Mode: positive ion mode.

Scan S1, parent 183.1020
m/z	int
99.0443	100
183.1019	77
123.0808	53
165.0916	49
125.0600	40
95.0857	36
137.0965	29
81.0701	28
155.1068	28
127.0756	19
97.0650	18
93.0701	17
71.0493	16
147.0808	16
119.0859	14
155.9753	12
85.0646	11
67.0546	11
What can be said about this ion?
Ion formula C10H15O3+; adduct and structure open. Estimated probability 1.00. Retention 1.2 min. Collision energy 30.
Peak formulas, by exact mass: 183.1019 = precursor; 165.0916 = C10H13O2+ (loss of H2O); 155.1068 = C9H15O2+ (loss of CO); 147.0808 = C10H11O+ (loss of 2 H2O); 137.0965 = C9H13O+ (loss of CH2O2); 127.0756 = C7H11O2+ (loss of C3H4O); 125.0600 = C7H9O2+ (loss of C3H6O); 123.0808 = C8H11O+ (loss of C2H4O2); 119.0859 = C9H11+ (loss of CH2O2 + H2O); 99.0443 = C5H7O2+ (loss of C5H8O); 97.0650 = C6H9O+ (loss of C4H6O2); 95.0857 = C7H11+ (loss of C3H4O3); 93.0701 = C7H9+ (loss of C3H6O3); 85.0646 = C5H9O+ (loss of C5H6O2); 81.0701 = C6H9+; 71.0493 = C4H7O+; 67.0546 = C5H7+

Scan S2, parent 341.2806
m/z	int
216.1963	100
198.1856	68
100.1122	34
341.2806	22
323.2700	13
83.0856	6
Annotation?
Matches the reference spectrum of CUDA (internal standard). Formula C19H36N2O3, ion [M+H]+, structure C(CCCCCCC(=O)O)CCCCN=C(O)NC1CCCCC1. Chain isomers are possible. Belongs to Fatty Acyls. Retention 1.2 min. Collision energy 30.
Peak formulas, by exact mass: 341.2806 = precursor; 323.2700 = C19H35N2O2+ (loss of H2O); 216.1963 = C12H26NO2+; 198.1856 = C12H24NO+; 100.1122 = C6H14N+; 83.0856 = C6H11+

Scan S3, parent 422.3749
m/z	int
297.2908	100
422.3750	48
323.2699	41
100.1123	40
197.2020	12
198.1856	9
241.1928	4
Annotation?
C25H48N3O2+; most likely C25H47N3O2 as [M+H]+. No structure assigned. Estimated probability 0.98. Retention 1.1 min. Collision energy 30.
Candidates for C25H47N3O2 [M+H]+, with the chance of each: O=C(CCCCCCCCCCCNC(=O)NC1CCCCC1)NC1CCCCC1 (in silico) 23%; something else 77%
Peak formulas, by exact mass: 422.3750 = precursor; 323.2699 = C19H35N2O2+ (loss of C6H13N); 297.2908 = C18H37N2O+; 198.1856 = C12H24NO+; 197.2020 = C12H25N2+; 100.1123 = C6H14N+

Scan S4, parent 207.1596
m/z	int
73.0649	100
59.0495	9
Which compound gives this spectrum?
Ion formula C10H23O4+; adduct and structure open. Class: Organooxygen compounds. Estimated probability 1.00. Retention 1.1 min. Collision energy 30.
Peak formulas, by exact mass: 73.0649 = C4H9O+; 59.0495 = C3H7O+

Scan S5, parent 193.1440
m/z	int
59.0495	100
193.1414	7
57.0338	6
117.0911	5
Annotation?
Ion formula C9H21O4+; adduct and structure open. Class: Organooxygen compounds. Estimated probability 0.99. Retention 1.3 min. Collision energy 30.
Peak formulas, by exact mass: 117.0911 = C6H13O2+ (loss of C3H8O2); 59.0495 = C3H7O+; 57.0338 = C3H5O+

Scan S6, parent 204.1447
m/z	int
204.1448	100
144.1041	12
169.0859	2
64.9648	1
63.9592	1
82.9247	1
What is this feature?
Unknown. Retention 1.3 min. Collision energy 30.

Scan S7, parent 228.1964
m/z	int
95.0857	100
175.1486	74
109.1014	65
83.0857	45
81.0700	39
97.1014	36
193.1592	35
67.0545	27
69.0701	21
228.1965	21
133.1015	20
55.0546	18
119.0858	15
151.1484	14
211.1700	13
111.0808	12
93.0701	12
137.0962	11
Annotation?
Ion formula C13H26NO2+; adduct and structure open. Class: Fatty Acyls. Estimated probability 1.00. Retention 1.1 min. Collision energy 30.
Peak formulas, by exact mass: 228.1965 = precursor; 211.1700 = C13H23O2+ (loss of NH3); 193.1592 = C13H21O+ (loss of H2O + NH3); 175.1486 = C13H19+ (loss of 2 H2O + NH3); 151.1484 = C11H19+ (loss of C2H7NO2); 133.1015 = C10H13+ (loss of C3H13NO2); 119.0858 = C9H11+; 111.0808 = C7H11O+; 109.1014 = C8H13+; 97.1014 = C7H13+; 95.0857 = C7H11+; 93.0701 = C7H9+; 83.0857 = C6H11+; 81.0700 = C6H9+; 69.0701 = C5H9+; 67.0545 = C5H7+; 55.0546 = C4H7+

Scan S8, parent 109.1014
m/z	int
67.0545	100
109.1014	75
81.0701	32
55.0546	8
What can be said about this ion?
Ion formula C8H13+; adduct and structure open. Estimated probability 1.00. Retention 1.2 min. Collision energy 30.
Peak formulas, by exact mass: 109.1014 = precursor; 81.0701 = C6H9+ (loss of C2H4); 67.0545 = C5H7+ (loss of C3H6); 55.0546 = C4H7+ (loss of C4H6)

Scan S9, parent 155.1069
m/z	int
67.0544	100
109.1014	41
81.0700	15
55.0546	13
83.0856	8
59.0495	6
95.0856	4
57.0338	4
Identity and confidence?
C9H15O2+; most likely C9H14O2 as [M+H]+. No structure assigned. Estimated probability 0.91. Retention 1.2 min. Collision energy 30.
Peak formulas, by exact mass: 109.1014 = C8H13+ (loss of CH2O2); 95.0856 = C7H11+ (loss of C2H4O2); 83.0856 = C6H11+ (loss of C3H4O2); 81.0700 = C6H9+ (loss of C3H6O2); 67.0544 = C5H7+ (loss of C4H8O2); 59.0495 = C3H7O+ (loss of C6H8O); 57.0338 = C3H5O+ (loss of C6H10O); 55.0546 = C4H7+

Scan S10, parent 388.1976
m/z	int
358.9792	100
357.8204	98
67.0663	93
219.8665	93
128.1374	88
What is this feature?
Unassigned. Retention 1.3 min. Collision energy 30.

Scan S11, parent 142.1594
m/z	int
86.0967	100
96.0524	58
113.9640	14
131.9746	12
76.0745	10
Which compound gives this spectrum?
Ion formula C9H20N+; adduct and structure open. Estimated probability 0.98. Retention 1.3 min. Collision energy 30.
Peak formulas, by exact mass: 86.0967 = C5H12N+ (loss of C4H8)

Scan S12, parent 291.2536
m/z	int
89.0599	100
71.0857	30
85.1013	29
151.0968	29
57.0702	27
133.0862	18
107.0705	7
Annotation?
Ion formula C16H35O4+; adduct and structure open. Class: Organooxygen compounds. Estimated probability 1.00. Retention 1.1 min. Collision energy 30.
Peak formulas, by exact mass: 151.0968 = C6H15O4+; 107.0705 = C4H11O3+; 85.1013 = C6H13+; 71.0857 = C5H11+; 57.0702 = C4H9+

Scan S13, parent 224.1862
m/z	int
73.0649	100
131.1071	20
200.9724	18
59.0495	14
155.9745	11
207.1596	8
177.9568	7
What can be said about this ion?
C10H26NO4+; most likely C10H22O4 as [M+NH4]+. No structure assigned. Class: Organooxygen compounds. Estimated probability 0.98. Retention 1.1 min. Collision energy 30.
Candidates for C10H22O4 [M+NH4]+, with the chance of each: COCC(C)OCC(C)OCC(C)O 25%; something else 75%
Peak formulas, by exact mass: 207.1596 = C10H23O4+ (loss of NH3); 131.1071 = C7H15O2+ (loss of C3H11NO2); 73.0649 = C4H9O+; 59.0495 = C3H7O+

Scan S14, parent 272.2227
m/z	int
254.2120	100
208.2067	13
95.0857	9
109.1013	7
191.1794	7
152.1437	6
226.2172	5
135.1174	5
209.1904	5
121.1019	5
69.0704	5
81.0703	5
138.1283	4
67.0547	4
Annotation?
C15H30NO3+; most likely C15H29NO3 as [M+H]+. No structure assigned. Estimated probability 0.97. Retention 1.3 min. Collision energy 30.
Candidates for C15H29NO3 [M+H]+, with the chance of each: 15-amino-15-oxopentadecanoic acid, NC(=O)CCCCCCCCCCCCCC(=O)O (in silico) 16%; something else 84%
Peak formulas, by exact mass: 254.2120 = C15H28NO2+ (loss of H2O); 226.2172 = C14H28NO+ (loss of CH2O2); 209.1904 = C14H25O+ (loss of CH5NO2); 208.2067 = C14H26N+ (loss of CH2O2 + H2O); 191.1794 = C14H23+ (loss of CH7NO3); 152.1437 = C10H18N+; 138.1283 = C9H16N+; 135.1174 = C10H15+; 121.1019 = C9H13+; 109.1013 = C8H13+; 95.0857 = C7H11+; 81.0703 = C6H9+; 69.0704 = C5H9+; 67.0547 = C5H7+

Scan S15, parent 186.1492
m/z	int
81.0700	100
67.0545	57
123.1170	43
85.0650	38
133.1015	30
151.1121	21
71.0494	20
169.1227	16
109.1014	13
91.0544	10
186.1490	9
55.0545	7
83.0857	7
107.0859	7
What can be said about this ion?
Ion formula C10H20NO2+; adduct and structure open. Estimated probability 1.00. Retention 1.2 min. Collision energy 30.
Peak formulas, by exact mass: 186.1490 = precursor; 169.1227 = C10H17O2+ (loss of NH3); 151.1121 = C10H15O+ (loss of H2O + NH3); 133.1015 = C10H13+ (loss of 2 H2O + NH3); 123.1170 = C9H15+ (loss of CH5NO2); 109.1014 = C8H13+ (loss of C2H7NO2); 107.0859 = C8H11+ (loss of C2H9NO2); 91.0544 = C7H7+ (loss of C3H13NO2); 85.0650 = C5H9O+; 83.0857 = C6H11+; 81.0700 = C6H9+; 71.0494 = C4H7O+; 67.0545 = C5H7+; 55.0545 = C4H7+

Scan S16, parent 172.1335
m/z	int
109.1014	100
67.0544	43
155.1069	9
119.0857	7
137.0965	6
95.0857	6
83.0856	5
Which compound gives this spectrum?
Ion formula C9H18NO2+; adduct and structure open. Estimated probability 1.00. Retention 1.2 min. Collision energy 30.
Peak formulas, by exact mass: 155.1069 = C9H15O2+ (loss of NH3); 137.0965 = C9H13O+ (loss of H2O + NH3); 119.0857 = C9H11+ (loss of 2 H2O + NH3); 109.1014 = C8H13+ (loss of CH5NO2); 95.0857 = C7H11+ (loss of C2H7NO2); 83.0856 = C6H11+ (loss of C3H7NO2); 67.0544 = C5H7+

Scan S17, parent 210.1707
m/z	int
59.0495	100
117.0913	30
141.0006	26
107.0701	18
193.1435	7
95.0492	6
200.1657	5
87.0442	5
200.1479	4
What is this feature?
C9H24NO4+; most likely C9H20O4 as [M+NH4]+. No structure assigned. Class: Organooxygen compounds. Estimated probability 0.95. Retention 1.3 min. Collision energy 30.
Peak formulas, by exact mass: 193.1435 = C9H21O4+ (loss of NH3); 117.0913 = C6H13O2+ (loss of C3H11NO2); 107.0701 = C4H11O3+; 95.0492 = C6H7O+; 87.0442 = C4H7O2+; 59.0495 = C3H7O+

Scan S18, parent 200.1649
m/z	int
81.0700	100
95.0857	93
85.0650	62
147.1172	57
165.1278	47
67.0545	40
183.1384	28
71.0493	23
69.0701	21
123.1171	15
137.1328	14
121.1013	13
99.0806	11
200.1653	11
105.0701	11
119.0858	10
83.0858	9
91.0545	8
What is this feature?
Ion formula C11H22NO2+; adduct and structure open. Estimated probability 0.96. Retention 1.2 min. Collision energy 30.
Peak formulas, by exact mass: 200.1653 = precursor; 183.1384 = C11H19O2+ (loss of NH3); 165.1278 = C11H17O+ (loss of H2O + NH3); 147.1172 = C11H15+ (loss of 2 H2O + NH3); 137.1328 = C10H17+ (loss of CH5NO2); 123.1171 = C9H15+ (loss of C2H7NO2); 121.1013 = C9H13+ (loss of C2H9NO2); 119.0858 = C9H11+ (loss of C2H11NO2); 105.0701 = C8H9+ (loss of C3H13NO2); 99.0806 = C6H11O+; 95.0857 = C7H11+; 91.0545 = C7H7+; 85.0650 = C5H9O+; 83.0858 = C6H11+; 81.0700 = C6H9+; 71.0493 = C4H7O+; 69.0701 = C5H9+; 67.0545 = C5H7+

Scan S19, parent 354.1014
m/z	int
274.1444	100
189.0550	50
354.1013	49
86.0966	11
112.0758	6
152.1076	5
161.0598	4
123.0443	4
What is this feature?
C16H20NO6S+; most likely C16H19NO6S as [M+H]+. No structure assigned. Estimated probability 0.96. Retention 1.1 min. Collision energy 30.
Candidates for C16H19NO6S [M+H]+, with the chance of each: O=C(C=CC=Cc1ccc(O)c(OS(=O)(=O)O)c1)N1CCCCC1 (in silico) 8%; O=C(C=CC=Cc1ccc(OS(=O)(=O)O)c(O)c1)N1CCCCC1 (in silico) 7%; something else 85%
Peak formulas, by exact mass: 354.1013 = precursor; 274.1444 = C16H20NO3+ (loss of SO3); 189.0550 = C11H9O3+; 161.0598 = C10H9O2+; 152.1076 = C9H14NO+; 123.0443 = C7H7O2+; 112.0758 = C6H10NO+; 86.0966 = C5H12N+

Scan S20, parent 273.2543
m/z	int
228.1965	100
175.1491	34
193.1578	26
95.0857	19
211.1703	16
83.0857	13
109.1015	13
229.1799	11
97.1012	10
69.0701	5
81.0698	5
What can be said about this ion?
Ion formula C15H33N2O2+; adduct and structure open. This ion alone may not settle the call. Estimated probability 0.98. Retention 1.1 min. Collision energy 30.
Peak formulas, by exact mass: 228.1965 = C13H26NO2+ (loss of C2H7N); 109.1015 = C8H13+; 97.1012 = C7H13+; 95.0857 = C7H11+; 83.0857 = C6H11+; 81.0698 = C6H9+; 69.0701 = C5H9+

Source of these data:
Sample origin: Homo sapiens
Mass spectrometer: Thermo Q Exactive Plus Orbitrap
Time: time point 5
Method: HILIC, positive mode
Material: jejunum lumen supernatant
This injection: factor: Time point 5
Project: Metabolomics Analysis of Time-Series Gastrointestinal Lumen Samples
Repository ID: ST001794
